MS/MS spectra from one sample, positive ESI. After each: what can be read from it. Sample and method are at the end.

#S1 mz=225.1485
s (30-100%): 207.138 [C13H19O2+ (H2O lost)] | m (10-30%): 81.070 [C6H9+], 95.085 [C7H11+], 109.101 [C8H13+], 119.086 [C9H11+], 123.044 [C7H7O2+], 147.117, 161.132 [C12H17+ (CH2O2 + H2O lost)], 165.127 [C11H17O+ (C2H4O2 lost)], 169.101, 179.106 [C11H15O2+ (C2H6O lost)], 179.143 [C12H19O+ (CH2O2 lost)], 183.117, 197.097
Interpretation: Ion C13H21O3+, likely [M+H]+ of C13H20O3; structure open. Confidence 0.82. RT 272 s.

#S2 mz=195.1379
s (30-100%): 67.055 [C5H7+], 81.070 [C6H9+], 93.070 [C7H9+], 95.085 [C7H11+], 107.085 [C8H11+ (C4H8O2 lost)], 121.101, 133.101, 135.117, 149.132 [C11H17+ (CH2O2 lost)], 177.127 [C12H17O+ (H2O lost)], 195.138 [C12H19O2+ (precursor)] | m (10-30%): 79.054 [C6H7+], 91.054 [C7H7+], 159.117
Interpretation: Ion formula C12H19O2+; adduct and structure open. Confidence 1.00. RT 266 s.

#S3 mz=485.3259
s (30-100%): 95.086 [C7H11+], 107.086 [C8H11+], 119.085 [C9H11+], 121.101, 133.101, 145.101, 147.117, 159.117, 161.132 [C12H17+], 173.132 [C13H17+], 175.148 [C13H19+], 187.148 [C14H19+], 203.143 [C14H19O+], 219.174 [C15H23O+]
Interpretation: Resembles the [M+H-H2O]+ spectrum of Asiatic Acid (CC1CCC2(C(=O)O)CCC3(C)C(=CCC4C5(C)CC(O)C(O)C(C)(CO)C5CCC43C)C2C1C, m/z 471.3469); the precursor differs by +O -H2. That gives C30H45O5+. Suggests CH2 oxidized to a carbonyl. Treat the relationship as a lead only. RT 283 s.

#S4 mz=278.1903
s (30-100%): 91.054 [C7H7+ benzyl/tropylium], 233.132 [C18H17+ (C2H7N lost)], 278.191 [C20H24N+ (precursor)] | m (10-30%): 105.070 [C8H9+], 117.070 [C9H9+], 191.085 [C15H11+ (C5H13N lost)] | w (0-10%): 58.066 [C3H8N+ dimethyliminium], 84.081 [C5H10N+], 129.070 [C10H9+], 155.085 [C12H11+], 178.077, 179.085 [C14H11+ (C6H13N lost)], 205.101 [C16H13+ (piece *C=C1c2ccccc2CCc2ccccc21)], 218.109 [C17H14+•]
Interpretation: C20H23N, seen as [M+H]+. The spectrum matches Amitriptyline, CN(C)CCC=C1c2ccccc2CCc2ccccc21 (MSI level 2). (Benzenoids > Dibenzocycloheptenes). RT 267 s.

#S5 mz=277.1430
s (30-100%): 231.138 [C15H19O2+ (CH2O2 lost)], 277.142 [C16H21O4+ (precursor)] | m (10-30%): 119.086 [C9H11+], 121.101, 175.075 [C11H11O2+], 189.127 [C13H17O+ (C3H4O3 lost)], 193.086 [C11H13O3+ (C5H8O lost)] | w (0-10%): 81.070 [C6H9+], 93.070 [C7H9+], 95.085 [C7H11+], 107.086 [C8H11+], 173.096 [C12H13O+], 249.148 [C15H21O3+ (CO lost)], 259.133 [C16H19O3+ (H2O lost)]
Interpretation: Ion formula C16H21O4+; adduct and structure open. Confidence 0.93. RT 269 s.

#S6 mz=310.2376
s (30-100%): 69.070 [C5H9+], 81.070 [C6H9+], 83.086 [C6H11+], 95.085 [C7H11+], 97.101 [C7H13+], 217.195 [C16H25+ (C2H7NO3 lost)], 235.205 [C16H27O+ (C2H5NO2 lost)], 254.248 [C16H32NO+ (C2O2 lost)], 271.227 [C16H31O3+ (C2HN lost)] | m (10-30%): 76.040 [C2H6NO2+], 109.101 [C8H13+], 111.117 [C8H15+], 113.096 [C7H13O+], 253.216 [C16H29O2+ (C2H3NO lost)]
Interpretation: Ion formula C18H32NO3+; adduct and structure open. Class: Carboxylic acids and derivatives. Confidence 1.00. RT 275 s.

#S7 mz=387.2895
s (30-100%): 81.070 [C6H9+], 93.070 [C7H9+], 95.086 [C7H11+], 105.070 [C8H9+], 107.086 [C8H11+], 109.101 [C8H13+], 119.086 [C9H11+], 121.101, 133.101, 145.101, 147.117, 159.117, 161.132 [C12H17+], 167.107 [C10H15O2+]
Interpretation: Ion formula C25H39O3+; adduct and structure open. Class: Prenol lipids. Confidence 1.00. RT 267 s.

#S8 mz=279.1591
s (30-100%): 81.070 [C6H9+], 95.086 [C7H11+], 131.086 [C10H11+], 173.132 [C13H17+], 233.154 [C15H21O2+ (CH2O2 lost)], 279.159 [C16H23O4+ (precursor)] | m (10-30%): 67.055 [C5H7+], 107.086 [C8H11+], 109.101 [C8H13+], 119.086 [C9H11+], 145.101, 191.107 [C12H15O2+ (C4H8O2 lost)], 201.127 [C14H17O+ (C2H6O3 lost)], 219.138 [C14H19O2+ (C2H4O2 lost)]
Interpretation: Ion C16H23O4+, likely [M+H]+ of C16H22O4; structure open. Confidence 0.84. RT 282 s.

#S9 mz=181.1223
s (30-100%): 181.122 [C11H17O2+ (precursor)] | m (10-30%): 107.085 [C8H11+ (C3H6O2 lost)], 135.117, 163.112 [C11H15O+ (H2O lost)] | w (0-10%): 81.070 [C6H9+], 93.070 [C7H9+ (C4H8O2 lost)], 95.085 [C7H11+ (C4H6O2 lost)], 119.085 [C9H11+ (C2H6O2 lost)], 121.101, 123.080 [C8H11O+ (C3H6O lost)], 125.060 [C7H9O2+ (C4H8 lost)], 139.075 [C8H11O2+ (C3H6 lost)], 145.101, 153.127 [C10H17O+ (CO lost)]
Interpretation: Putatively Dihydroactinidiolide (C11H16O2, [M+H]+): CC1(C)CCCC2(C)OC(=O)C=C12. (Benzofurans). RT 266 s.

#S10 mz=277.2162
s (30-100%): 79.054 [C6H7+], 81.070 [C6H9+], 93.070 [C7H9+], 95.086 [C7H11+], 107.085 [C8H11+], 121.101, 135.117, 277.216 [C18H29O2+ (precursor)] | m (10-30%): 67.055 [C5H7+], 105.070 [C8H9+], 109.101 [C8H13+], 133.101, 147.117, 149.132 [C11H17+]
Interpretation: Ion formula C18H29O2+; adduct and structure open. Confidence 1.00. RT 283 s.

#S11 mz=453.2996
s (30-100%): 95.086 [C7H11+], 107.086 [C8H11+], 119.086 [C9H11+], 133.101, 135.080 [C9H11O+], 147.117, 159.117, 173.132 [C13H17+], 187.148 [C14H19+], 189.127 [C13H17O+], 201.127 [C14H17O+], 201.164 [C15H21+], 215.143 [C15H19O+], 453.294
Interpretation: Ion formula C29H41O4+; adduct and structure open. Confidence 0.98. RT 264 s.

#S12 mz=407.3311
s (30-100%): 95.086 [C7H11+], 133.101, 187.148 [C14H19+], 201.164 [C15H21+], 213.164 [C16H21+], 255.138, 407.331 [C29H43O+ (precursor)] | m (10-30%): 107.086 [C8H11+], 109.101 [C8H13+], 121.101, 123.044, 145.101, 149.132 [C11H17+], 173.133 [C13H17+]
Interpretation: Ion formula C29H43O+; adduct and structure open. Class: Prenol lipids. Confidence 0.95. RT 279 s.

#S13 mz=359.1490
s (30-100%): 137.060 [C8H9O2+], 163.075 [C10H11O2+], 177.055 [C10H9O3+], 189.091 [C12H13O2+], 202.062 [C12H10O3+•], 207.102 [C12H15O3+], 217.086 [C13H13O3+], 313.143 [C19H21O4+ (CH2O2 lost)] | m (10-30%): 121.065 [C8H9O+], 147.044 [C9H7O2+], 148.052 [C9H8O2+•], 151.039 [C8H7O3+], 161.060 [C10H9O2+], 359.148 [C20H23O6+ (precursor)]
Interpretation: Ion C20H23O6+, likely [M+H]+ of C20H22O6; structure open. Confidence 0.76. RT 269 s.

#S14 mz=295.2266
s (30-100%): 67.055, 81.071, 93.070 [C7H9+], 95.085 [C7H11+], 107.085 [C8H11+], 109.101 [C8H13+], 111.080 [C7H11O+], 121.101, 277.216 [C18H29O2+ (H2O lost)], 295.227 [C18H31O3+ (precursor)] | m (10-30%): 69.071, 135.117, 137.096 [C9H13O+], 151.112 [C10H15O+]
Interpretation: Ion formula C18H31O3+; adduct and structure open. Confidence 1.00. RT 264 s.

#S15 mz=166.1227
s (30-100%): 67.055 [C5H7+ (C5H9NO lost)], 81.070 [C6H9+ (C4H7NO lost)], 107.049 [C7H7O+ (C3H9N lost)], 121.101, 166.121 [C10H16NO+ (precursor)] | m (10-30%): 55.055 [C4H7+], 79.054 [C6H7+ (C4H9NO lost)], 93.070 [C7H9+ (C3H7NO lost)], 98.096 [C6H12N+ (C4H4O lost)], 107.085 [C8H11+ (C2H5NO lost)], 110.060 [C6H8NO+ (C4H8 lost)], 123.117 [C9H15+ (HNCO lost)], 149.096 [C10H13O+ (NH3 lost)] | w (0-10%): 120.081 [C8H10N+ (C2H6O lost)]
Interpretation: Ion formula C10H16NO+; adduct and structure open. Confidence 0.99. RT 269 s.

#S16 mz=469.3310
s (30-100%): 95.086 [C7H11+], 107.085 [C8H11+], 109.101 [C8H13+], 119.085 [C9H11+], 121.101, 133.101, 145.101, 159.117, 173.132 [C13H17+], 187.148 [C14H19+], 199.148 [C15H19+], 201.164 [C15H21+], 213.164 [C16H21+], 405.315 [C29H41O+ (CH2O2 + H2O lost)]
Interpretation: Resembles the [M+H]+ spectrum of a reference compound (C=C(C)C1CCC2(C(=O)O)CCC3(C)C(CCC4C5(C)CCC(=O)C(C)(C)C5C(O)CC43C)C12, m/z 471.3469); the precursor differs by -H2. Formula C30H44O4, [M+H]+. Probably two fewer hydrogens (one more ring or double bond); the site is not known. The link is tentative. RT 276 s.

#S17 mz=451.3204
s (30-100%): 95.086 [C7H11+], 107.085 [C8H11+], 119.086 [C9H11+], 121.101, 133.101, 145.101, 159.117, 173.132 [C13H17+], 175.148 [C13H19+], 187.148 [C14H19+], 199.148 [C15H19+], 201.164 [C15H21+], 405.315 [C29H41O+ (CH2O2 lost)], 451.322 [C30H43O3+ (precursor)]
Interpretation: Ion formula C30H43O3+; adduct and structure open. Class: Prenol lipids. Confidence 1.00. RT 276 s.

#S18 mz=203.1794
s (30-100%): 119.085 [C9H11+ (C6H12 lost)], 133.101, 147.117, 203.179 [C15H23+ (precursor)] | m (10-30%): 81.070 [C6H9+], 95.085 [C7H11+], 105.070 [C8H9+ (C7H14 lost)], 107.085 [C8H11+ (C7H12 lost)], 109.101 [C8H13+ (C7H10 lost)], 121.101, 161.132 [C12H17+ (C3H6 lost)], 175.148 [C13H19+ (C2H4 lost)] | w (0-10%): 147.080, 161.096
Interpretation: Ion formula C15H23+; adduct and structure open. Confidence 1.00. RT 265 s.

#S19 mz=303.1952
s (30-100%): 97.065 [C6H9O+], 285.185 [C19H25O2+ (H2O lost)], 303.196 [C19H27O3+ (precursor)] | m (10-30%): 109.065 [C7H9O+], 119.086 [C9H11+], 147.117, 267.174 [C19H23O+ (2 H2O lost)] | w (0-10%): 123.080 [C8H11O+], 133.101, 135.080 [C9H11O+], 145.101, 159.117, 175.112 [C12H15O+], 227.143 [C16H19O+ (C3H8O2 lost)]
Interpretation: Ion C19H27O3+, likely [M+H]+ of C19H26O3; structure open. Class: Steroids and steroid derivatives. Confidence 0.94. RT 263 s.

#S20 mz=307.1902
s (30-100%): 177.091 [C11H13O2+], 205.122 [C13H17O2+], 289.181 [C18H25O3+ (H2O lost)], 307.189 [C18H27O4+ (precursor)] | m (10-30%): 57.070 [C4H9+], 81.070 [C6H9+], 85.065 [C5H9O+], 93.070 [C7H9+], 95.085 [C7H11+], 107.049 [C7H7O+], 119.086 [C9H11+], 121.101, 159.117, 177.127 [C12H17O+]
Interpretation: Ion formula C18H27O4+; adduct and structure open. Confidence 0.99. RT 271 s.

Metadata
Source given for the study: environmental samples
Mass spectrometer: Q Exactive
Preparation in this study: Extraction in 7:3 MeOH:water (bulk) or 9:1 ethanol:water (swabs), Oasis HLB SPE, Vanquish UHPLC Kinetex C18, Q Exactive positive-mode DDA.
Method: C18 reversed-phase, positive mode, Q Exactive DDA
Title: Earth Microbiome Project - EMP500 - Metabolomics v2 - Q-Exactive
